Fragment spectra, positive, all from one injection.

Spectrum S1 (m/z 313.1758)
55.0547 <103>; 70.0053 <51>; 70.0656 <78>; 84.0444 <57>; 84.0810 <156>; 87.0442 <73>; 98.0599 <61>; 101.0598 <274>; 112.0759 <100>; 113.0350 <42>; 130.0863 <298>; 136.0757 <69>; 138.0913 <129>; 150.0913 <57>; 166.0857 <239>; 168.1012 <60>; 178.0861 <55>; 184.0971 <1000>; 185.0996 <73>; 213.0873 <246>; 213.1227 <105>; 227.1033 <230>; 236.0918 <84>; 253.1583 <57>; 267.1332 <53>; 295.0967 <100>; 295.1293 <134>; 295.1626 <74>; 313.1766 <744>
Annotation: Ion formula C15H25N2O5+; adduct and structure open. RT 31 s.
Assigned peaks: 55.0547 C4H7+ | 70.0656 C4H8N+ | 84.0444 C4H6NO+ | 84.0810 C5H10N+ | 87.0442 C4H7O2+ | 98.0599 C5H8NO+ | 101.0598 C5H9O2+ | 112.0759 C6H10NO+ | 113.0350 C4H5N2O2+ | 130.0863 C6H12NO2+ loss of C9H13NO3 | 136.0757 C8H10NO+ loss of C7H15NO4 | 138.0913 C8H12NO+ loss of C7H13NO4 | 150.0913 C9H12NO+ loss of C6H13NO4 | 166.0857 C9H12NO2+ loss of C6H13NO3 | 168.1012 C9H14NO2+ loss of C6H11NO3 | 178.0861 C10H12NO2+ loss of C5H13NO3 | 184.0971 C9H14NO3+ loss of C6H11NO2 | 213.0873 C9H13N2O4+ loss of C6H12O | 213.1227 C10H17N2O3+ loss of C5H8O2 | 227.1033 C10H15N2O4+ loss of C5H10O | 236.0918 C12H14NO4+ loss of C3H11NO | 267.1332 C13H19N2O4+ loss of C2H6O | 313.1766 C15H25N2O5+ precursor

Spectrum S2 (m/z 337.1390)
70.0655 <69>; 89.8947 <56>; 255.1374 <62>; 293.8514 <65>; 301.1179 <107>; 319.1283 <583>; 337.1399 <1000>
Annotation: Ion formula probably C16H21N2O6+. RT 32 s.
Assigned peaks: 70.0655 C4H8N+ | 301.1179 C16H17N2O4+ loss of 2 H2O | 319.1283 C16H19N2O5+ loss of H2O | 337.1399 C16H21N2O6+ precursor

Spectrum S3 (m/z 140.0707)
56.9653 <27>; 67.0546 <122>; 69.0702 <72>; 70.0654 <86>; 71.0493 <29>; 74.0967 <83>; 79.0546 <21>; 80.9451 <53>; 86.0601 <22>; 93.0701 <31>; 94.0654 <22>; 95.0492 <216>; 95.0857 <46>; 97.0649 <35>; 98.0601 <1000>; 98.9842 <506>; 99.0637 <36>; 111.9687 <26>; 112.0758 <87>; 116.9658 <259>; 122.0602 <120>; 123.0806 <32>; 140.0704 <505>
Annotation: Ion formula C7H10NO2+; adduct and structure open. RT 34 s.
Assigned peaks: 67.0546 C5H7+ loss of C2H3NO2 | 69.0702 C5H9+ loss of C2HNO2 | 70.0654 C4H8N+ loss of C3H2O2 | 95.0492 C6H7O+ loss of CH3NO | 98.0601 C5H8NO+ loss of C2H2O | 112.0758 C6H10NO+ loss of CO | 122.0602 C7H8NO+ loss of H2O | 140.0704 C7H10NO2+ precursor

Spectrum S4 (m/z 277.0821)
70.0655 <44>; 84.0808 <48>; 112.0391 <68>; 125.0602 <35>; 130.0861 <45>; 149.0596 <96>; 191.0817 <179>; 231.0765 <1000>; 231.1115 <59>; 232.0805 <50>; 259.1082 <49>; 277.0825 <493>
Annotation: C13H13N2O5+; most likely C13H12N2O5 as [M+H]+. No structure assigned. RT 38 s.
Assigned peaks: 70.0655 C4H8N+ | 112.0391 C5H6NO2+ loss of C8H7NO3 | 149.0596 C9H9O2+ loss of C4H4N2O3 | 191.0817 C10H11N2O2+ loss of C3H2O3 | 231.0765 C12H11N2O3+ loss of CH2O2 | 277.0825 C13H13N2O5+ precursor

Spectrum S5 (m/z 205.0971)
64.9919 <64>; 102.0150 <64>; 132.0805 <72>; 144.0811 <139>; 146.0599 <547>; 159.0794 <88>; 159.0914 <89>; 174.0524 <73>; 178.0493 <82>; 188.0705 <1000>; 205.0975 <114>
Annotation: Tryptophan, C11H12N2O2, [M+H]+, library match (level 2). SMILES NC(Cc1c[nH]c2ccccc12)C(=O)O The spectrum does not separate it from O=C(O)CNCc1c[nH]c2ccccc12. Belongs to Organoheterocyclic compounds > Indoles and derivatives. RT 48 s.
Assigned peaks: 132.0805 C9H10N+ loss of C2H3NO2 | 144.0811 C10H10N+ loss of CH3NO2 | 146.0599 C9H8NO+ loss of C2H5NO | 159.0914 C10H11N2+ loss of CH2O2 | 188.0705 C11H10NO2+ loss of NH3 | 205.0975 C11H13N2O2+ precursor

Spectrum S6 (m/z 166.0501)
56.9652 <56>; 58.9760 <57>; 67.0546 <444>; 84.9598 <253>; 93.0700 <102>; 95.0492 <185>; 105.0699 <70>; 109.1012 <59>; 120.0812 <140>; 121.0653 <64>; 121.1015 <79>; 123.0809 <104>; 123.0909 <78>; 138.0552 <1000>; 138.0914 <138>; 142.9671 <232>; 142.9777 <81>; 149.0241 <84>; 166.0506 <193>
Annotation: Ion formula C8H8NO3+; adduct and structure open. RT 69 s.
Assigned peaks: 67.0546 C5H7+ loss of C3HNO3 | 95.0492 C6H7O+ loss of C2HNO2 | 138.0552 C7H8NO2+ loss of CO | 149.0241 C8H5O3+ loss of NH3 | 166.0506 C8H8NO3+ precursor

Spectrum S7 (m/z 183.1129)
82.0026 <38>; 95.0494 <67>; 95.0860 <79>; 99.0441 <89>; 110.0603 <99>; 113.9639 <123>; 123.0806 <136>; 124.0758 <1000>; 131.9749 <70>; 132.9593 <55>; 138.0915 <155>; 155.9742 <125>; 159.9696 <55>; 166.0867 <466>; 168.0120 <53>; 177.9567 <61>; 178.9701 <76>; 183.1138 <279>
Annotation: Ion formula C9H15N2O2+; adduct and structure open. RT 79 s.
Assigned peaks: 95.0494 C6H7O+ loss of C3H8N2O | 95.0860 C7H11+ loss of C2H4N2O2 | 99.0441 C5H7O2+ loss of C4H8N2 | 110.0603 C6H8NO+ loss of C3H7NO | 123.0806 C8H11O+ loss of CH4N2O | 124.0758 C7H10NO+ loss of C2H5NO | 138.0915 C8H12NO+ loss of CH3NO | 166.0867 C9H12NO2+ loss of NH3 | 183.1138 C9H15N2O2+ precursor

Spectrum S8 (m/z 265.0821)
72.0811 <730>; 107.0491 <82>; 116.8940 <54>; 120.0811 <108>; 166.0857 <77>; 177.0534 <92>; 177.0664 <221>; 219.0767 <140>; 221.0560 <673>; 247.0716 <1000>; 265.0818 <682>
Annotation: Ion formula probably C12H13N2O5+. RT 111 s.
Assigned peaks: 107.0491 C7H7O+ loss of C5H6N2O4 | 120.0811 C8H10N+ loss of C4H3NO5 | 166.0857 C9H12NO2+ loss of C3HNO3 | 177.0664 C9H9N2O2+ loss of C3H4O3 | 219.0767 C11H11N2O3+ loss of CH2O2 | 221.0560 C10H9N2O4+ loss of C2H4O | 247.0716 C12H11N2O4+ loss of H2O | 265.0818 C12H13N2O5+ precursor

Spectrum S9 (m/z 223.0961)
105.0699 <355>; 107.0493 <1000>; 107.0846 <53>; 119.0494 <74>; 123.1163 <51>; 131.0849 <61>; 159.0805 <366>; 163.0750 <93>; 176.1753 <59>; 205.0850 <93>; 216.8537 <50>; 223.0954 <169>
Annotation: C12H15O4+; most likely C12H14O4 as [M+H]+. No structure assigned. RT 132 s.
Assigned peaks: 105.0699 C8H9+ loss of C4H6O4 | 107.0493 C7H7O+ loss of C5H8O3 | 107.0846 C8H11+ loss of C4H4O4 | 119.0494 C8H7O+ loss of C4H8O3 | 123.1163 C9H15+ loss of C3O4 | 131.0849 C10H11+ loss of C2H4O4 | 159.0805 C11H11O+ loss of CH2O2 + H2O | 163.0750 C10H11O2+ loss of C2H4O2 | 205.0850 C12H13O3+ loss of H2O | 223.0954 C12H15O4+ precursor

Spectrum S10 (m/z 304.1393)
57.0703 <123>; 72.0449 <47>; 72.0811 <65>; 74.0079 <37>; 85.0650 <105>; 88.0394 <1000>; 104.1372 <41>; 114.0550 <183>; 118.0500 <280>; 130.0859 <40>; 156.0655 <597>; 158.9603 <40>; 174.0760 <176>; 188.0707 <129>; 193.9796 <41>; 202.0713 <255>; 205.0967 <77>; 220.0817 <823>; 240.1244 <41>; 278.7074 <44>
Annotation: Ion formula C13H22NO7+; adduct and structure open. RT 138 s.
Assigned peaks: 57.0703 C4H9+ | 72.0449 C3H6NO+ | 72.0811 C4H10N+ | 85.0650 C5H9O+ | 88.0394 C3H6NO2+ | 114.0550 C5H8NO2+ loss of C8H14O5 | 118.0500 C4H8NO3+ loss of C9H14O4 | 130.0859 C6H12NO2+ loss of C7H10O5 | 156.0655 C7H10NO3+ loss of C6H12O4 | 174.0760 C7H12NO4+ loss of C6H10O3 | 188.0707 C11H10NO2+ loss of C2H12O5 | 202.0713 C8H12NO5+ loss of C5H10O2 | 220.0817 C8H14NO6+ loss of C5H8O

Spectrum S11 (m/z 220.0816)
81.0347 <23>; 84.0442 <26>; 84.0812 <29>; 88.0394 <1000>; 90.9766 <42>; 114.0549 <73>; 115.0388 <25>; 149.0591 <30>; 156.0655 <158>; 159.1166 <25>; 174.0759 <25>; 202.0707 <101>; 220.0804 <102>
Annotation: Ion formula C8H14NO6+; adduct and structure open. Class: Carboxylic acids and derivatives. RT 139 s.
Assigned peaks: 88.0394 C3H6NO2+ loss of C5H8O4 | 114.0549 C5H8NO2+ loss of C3H6O4 | 156.0655 C7H10NO3+ loss of CH2O2 + H2O | 202.0707 C8H12NO5+ loss of H2O | 220.0804 C8H14NO6+ precursor

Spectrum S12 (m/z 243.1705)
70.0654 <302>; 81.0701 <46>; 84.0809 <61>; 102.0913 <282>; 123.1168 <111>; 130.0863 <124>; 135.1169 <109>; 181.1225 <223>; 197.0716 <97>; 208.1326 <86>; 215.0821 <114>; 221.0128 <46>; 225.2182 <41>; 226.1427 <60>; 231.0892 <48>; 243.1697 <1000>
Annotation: Ion formula probably C12H23N2O3+. RT 144 s.
Assigned peaks: 70.0654 C4H8N+ loss of C8H15NO3 | 81.0701 C6H9+ loss of C6H14N2O3 | 84.0809 C5H10N+ loss of C7H13NO3 | 102.0913 C5H12NO+ loss of C7H11NO2 | 123.1168 C9H15+ loss of C3H8N2O3 | 130.0863 C6H12NO2+ loss of C6H11NO | 135.1169 C10H15+ loss of C2H8N2O3 | 181.1225 C11H17O2+ loss of CH6N2O | 208.1326 C12H18NO2+ loss of H2O + NH3 | 243.1697 C12H23N2O3+ precursor

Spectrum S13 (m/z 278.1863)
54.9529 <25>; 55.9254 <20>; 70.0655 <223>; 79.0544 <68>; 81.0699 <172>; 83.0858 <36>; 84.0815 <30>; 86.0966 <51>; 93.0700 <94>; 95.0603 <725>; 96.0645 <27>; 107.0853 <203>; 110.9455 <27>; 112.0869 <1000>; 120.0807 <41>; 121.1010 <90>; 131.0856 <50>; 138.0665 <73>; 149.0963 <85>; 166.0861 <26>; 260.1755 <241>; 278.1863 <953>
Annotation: C15H24N3O2+; most likely C15H23N3O2 as [M+H]+. No structure assigned. RT 155 s.
Assigned peaks: 70.0655 C4H8N+ | 79.0544 C6H7+ loss of C9H17N3O2 | 81.0699 C6H9+ loss of C9H15N3O2 | 86.0966 C5H12N+ loss of C10H12N2O2 | 93.0700 C7H9+ loss of C8H15N3O2 | 95.0603 C5H7N2+ loss of C10H17NO2 | 107.0853 C8H11+ loss of C7H13N3O2 | 112.0869 C5H10N3+ loss of C10H14O2 | 120.0807 C8H10N+ loss of C7H14N2O2 | 121.1010 C9H13+ loss of C6H11N3O2 | 131.0856 C10H11+ loss of C5H13N3O2 | 138.0665 C6H8N3O+ loss of C9H16O | 149.0963 C10H13O+ loss of C5H11N3O | 260.1755 C15H22N3O+ loss of H2O | 278.1863 C15H24N3O2+ precursor

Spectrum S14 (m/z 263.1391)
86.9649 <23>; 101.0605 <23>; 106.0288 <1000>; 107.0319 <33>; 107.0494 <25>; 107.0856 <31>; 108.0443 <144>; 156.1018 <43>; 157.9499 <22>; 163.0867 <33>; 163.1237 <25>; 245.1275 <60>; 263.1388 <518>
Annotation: Ion formula C14H19N2O3+; adduct and structure open. Class: Pyridines and derivatives. RT 156 s.
Assigned peaks: 106.0288 C6H4NO+ loss of C8H15NO2 | 108.0443 C6H6NO+ loss of C8H13NO2 | 156.1018 C8H14NO2+ loss of C6H5NO | 245.1275 C14H17N2O2+ loss of H2O | 263.1388 C14H19N2O3+ precursor

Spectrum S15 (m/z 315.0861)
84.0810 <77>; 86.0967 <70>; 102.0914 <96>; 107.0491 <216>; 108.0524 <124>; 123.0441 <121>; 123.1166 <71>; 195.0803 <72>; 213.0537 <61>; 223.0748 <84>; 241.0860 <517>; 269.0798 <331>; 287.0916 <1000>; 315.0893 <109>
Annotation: Ion formula C17H15O6+; adduct and structure open. RT 157 s.
Assigned peaks: 107.0491 C7H7O+ | 123.0441 C7H7O2+ loss of C10H8O4 | 195.0803 C14H11O+ loss of C3H4O5 | 213.0537 C13H9O3+ loss of C4H6O3 | 223.0748 C15H11O2+ loss of C2H4O4 | 241.0860 C15H13O3+ loss of C2H2O3 | 287.0916 C16H15O5+ loss of CO | 315.0893 C17H15O6+ precursor

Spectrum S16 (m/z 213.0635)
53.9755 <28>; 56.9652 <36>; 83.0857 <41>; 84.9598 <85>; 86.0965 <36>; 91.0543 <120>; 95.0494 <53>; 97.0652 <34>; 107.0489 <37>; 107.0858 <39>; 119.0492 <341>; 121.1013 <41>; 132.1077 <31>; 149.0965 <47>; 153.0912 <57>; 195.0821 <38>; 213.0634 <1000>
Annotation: Ion formula C10H10N2NaO2+; adduct and structure open. Another ion of the same compound would help confirm this. RT 170 s.
Assigned peaks: 91.0543 C7H7+ loss of C3H3N2NaO2 | 95.0494 C6H7O+ loss of C4H3N2NaO | 97.0652 C6H9O+ loss of C4HN2NaO | 107.0489 C7H7O+ loss of C3H3N2NaO | 119.0492 C8H7O+ loss of C2H3N2NaO | 213.0634 C10H10N2NaO2+ precursor

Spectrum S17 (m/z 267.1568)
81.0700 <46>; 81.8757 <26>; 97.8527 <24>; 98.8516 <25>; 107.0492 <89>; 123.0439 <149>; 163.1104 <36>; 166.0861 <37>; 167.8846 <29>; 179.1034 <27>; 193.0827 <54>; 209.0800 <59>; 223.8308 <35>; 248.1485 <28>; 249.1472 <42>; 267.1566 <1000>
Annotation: C13H24NaO4+; most likely C13H24O4 as [M+Na]+. No structure assigned. Another ion of the same compound would help confirm this. RT 184 s.
Assigned peaks: 81.0700 C6H9+ loss of C7H15NaO4 | 107.0492 C7H7O+ loss of C6H17NaO3 | 123.0439 C7H7O2+ loss of C6H17NaO2 | 179.1034 C9H16NaO2+ loss of C4H8O2 | 193.0827 C9H14NaO3+ loss of C4H10O | 249.1472 C13H22NaO3+ loss of H2O | 267.1566 C13H24NaO4+ precursor

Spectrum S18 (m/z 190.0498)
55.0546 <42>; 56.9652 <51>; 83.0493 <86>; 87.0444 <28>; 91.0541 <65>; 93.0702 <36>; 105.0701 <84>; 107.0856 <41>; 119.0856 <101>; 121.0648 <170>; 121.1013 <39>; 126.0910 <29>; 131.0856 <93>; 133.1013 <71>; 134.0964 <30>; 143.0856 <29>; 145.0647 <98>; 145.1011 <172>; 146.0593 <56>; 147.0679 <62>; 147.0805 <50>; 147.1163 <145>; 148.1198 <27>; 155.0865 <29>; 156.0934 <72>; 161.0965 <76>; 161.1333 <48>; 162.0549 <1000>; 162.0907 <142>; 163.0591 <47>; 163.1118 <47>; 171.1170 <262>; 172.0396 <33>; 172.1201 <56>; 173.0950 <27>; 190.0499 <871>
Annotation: C10H8NO3+; most likely C10H7NO3 as [M+H]+. No structure assigned. RT 186 s.
Assigned peaks: 91.0541 C7H7+ loss of C3HNO3 | 146.0593 C9H8NO+ loss of CO2 | 162.0549 C9H8NO2+ loss of CO | 190.0499 C10H8NO3+ precursor
Possible structures for C10H7NO3 [M+H]+ (probability): Kynurenic acid, O=C(O)c1cc(=O)c2ccccc2[nH]1: 0.35 | 8-hydroxy-2-quinolinecarboxylic acid, O=C(O)c1ccc2cccc(O)c2n1: 0.05 | oxepino[4,5-b]pyridine-3-carboxylic acid, O=C(O)c1cnc2c(c1)C=COC=C2: 0.03 | other: 0.57

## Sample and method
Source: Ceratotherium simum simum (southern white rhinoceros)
Instrument: Q Exactive
Preparation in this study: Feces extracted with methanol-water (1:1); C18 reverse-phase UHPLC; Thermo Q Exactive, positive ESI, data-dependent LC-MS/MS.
Health: healthy
Setting: zoo
Method: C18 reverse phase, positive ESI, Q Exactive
Latitude and longitude as deposited: 32.88 N, 117.23 W
Sex: female
Extract: methanol-water (1:1)
Material: feces
Title: SD Zoo - Rhino fecal samples 2019
